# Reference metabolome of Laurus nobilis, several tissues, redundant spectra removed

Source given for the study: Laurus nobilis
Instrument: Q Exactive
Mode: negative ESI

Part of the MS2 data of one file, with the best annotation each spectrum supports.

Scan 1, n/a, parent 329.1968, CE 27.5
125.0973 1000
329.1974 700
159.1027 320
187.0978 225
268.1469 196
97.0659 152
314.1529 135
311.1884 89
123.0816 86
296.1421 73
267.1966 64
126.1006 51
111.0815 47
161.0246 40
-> C17H29O6-; most likely C17H30O6 as [M-H]-. No structure assigned. Likely class: Fatty Acyls. (p = 0.96).
Structure candidates for C17H30O6 [M-H]-, most likely first: O=C(O)CCCCCCCOC(=O)CCCCCCCC(=O)O (in silico), p=16%; none of these, p=84%
Peak assignments: m/z 329.1974 C17H29O6- precursor; m/z 267.1966 C16H27O3- (loss of CH2O3); m/z 187.0978 C9H15O4- (loss of C8H14O2); m/z 161.0246 C9H5O3- (loss of C8H24O3); m/z 159.1027 C8H15O3- (loss of C9H14O3); m/z 125.0973 C8H13O-; m/z 123.0816 C8H11O-; m/z 111.0815 C7H11O-; m/z 97.0659 C6H9O-

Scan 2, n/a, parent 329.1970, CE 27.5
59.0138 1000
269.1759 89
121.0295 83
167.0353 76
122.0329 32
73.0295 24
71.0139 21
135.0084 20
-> C17H29O6-; most likely C17H30O6 as [M-H]-. No structure assigned. (p = 0.86).
Peak assignments: m/z 269.1759 C15H25O4- (loss of C2H4O2); m/z 167.0353 C8H7O4- (loss of C9H22O2); m/z 121.0295 C7H5O2-; m/z 59.0138 C2H3O2-

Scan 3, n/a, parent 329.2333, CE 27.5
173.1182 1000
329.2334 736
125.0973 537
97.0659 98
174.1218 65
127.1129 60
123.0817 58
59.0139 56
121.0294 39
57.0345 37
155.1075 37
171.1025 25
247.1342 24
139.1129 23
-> C18H33O5-; most likely C18H34O5 as [M-H]-. No structure assigned. (p = 0.99).
Structure candidates for C18H34O5 [M-H]-, most likely first: 9-(9-hydroxynonanoyloxy)nonanoic acid, O=C(O)CCCCCCCCOC(=O)CCCCCCCCO, p=35%; 9-(9-hydroxynonoxy)-9-oxononanoic acid, O=C(O)CCCCCCCC(=O)OCCCCCCCCCO, p=8%; 8-(5-octyl-1,2,4-trioxolan-3-yl)octanoic acid, CCCCCCCCC1OOC(CCCCCCCC(=O)O)O1, p=5%; none of these, p=52%
Peak assignments: m/z 329.2334 C18H33O5- precursor; m/z 173.1182 C9H17O3- (loss of C9H16O2); m/z 127.1129 C8H15O-; m/z 125.0973 C8H13O-; m/z 123.0817 C8H11O-; m/z 97.0659 C6H9O-; m/z 59.0139 C2H3O2-

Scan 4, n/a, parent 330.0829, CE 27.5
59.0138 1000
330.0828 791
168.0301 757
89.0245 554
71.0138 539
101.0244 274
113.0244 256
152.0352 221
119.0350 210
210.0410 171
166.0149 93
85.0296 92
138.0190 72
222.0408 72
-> C13H16NO9-; most likely C13H17NO9 as [M-H]-. No structure assigned. (p = 0.99).
Structure candidates for C13H17NO9 [M-H]-, most likely first: O=[N+]([O-])c1ccc(O)c(COC2OC(CO)C(O)C(O)C2O)c1 (in silico), p=15%; none of these, p=85%
Peak assignments: m/z 330.0828 C13H16NO9- precursor; m/z 222.0408 C10H8NO5- (loss of C3H8O4); m/z 210.0410 C9H8NO5- (loss of C4H8O4); m/z 168.0301 C7H6NO4- (loss of C6H10O5); m/z 166.0149 C7H4NO4- (loss of C6H12O5); m/z 152.0352 C7H6NO3- (loss of C6H10O6); m/z 138.0190 C6H4NO3- (loss of C7H12O6); m/z 119.0350 C4H7O4-; m/z 113.0244 C5H5O3-; m/z 101.0244 C4H5O3-; m/z 89.0245 C3H5O3-; m/z 85.0296 C4H5O2-; m/z 71.0138 C3H3O2-; m/z 59.0138 C2H3O2-

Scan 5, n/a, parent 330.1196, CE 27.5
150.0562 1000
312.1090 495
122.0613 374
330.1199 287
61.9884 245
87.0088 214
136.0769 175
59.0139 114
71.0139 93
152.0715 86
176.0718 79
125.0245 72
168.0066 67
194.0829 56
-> Ion formula C14H20NO8-; adduct and structure open. Likely class: Pyridines and derivatives. (p = 1.00).
Peak assignments: m/z 330.1199 C14H20NO8- precursor; m/z 312.1090 C14H18NO7- (loss of H2O); m/z 194.0829 C10H12NO3- (loss of C4H8O5); m/z 176.0718 C10H10NO2- (loss of C4H10O6); m/z 152.0715 C8H10NO2- (loss of C6H10O6); m/z 150.0562 C8H8NO2- (loss of C6H12O6); m/z 136.0769 C8H10NO- (loss of C6H10O7); m/z 125.0245 C6H5O3-; m/z 122.0613 C7H8NO-; m/z 87.0088 C3H3O3-; m/z 71.0139 C3H3O2-; m/z 59.0139 C2H3O2-
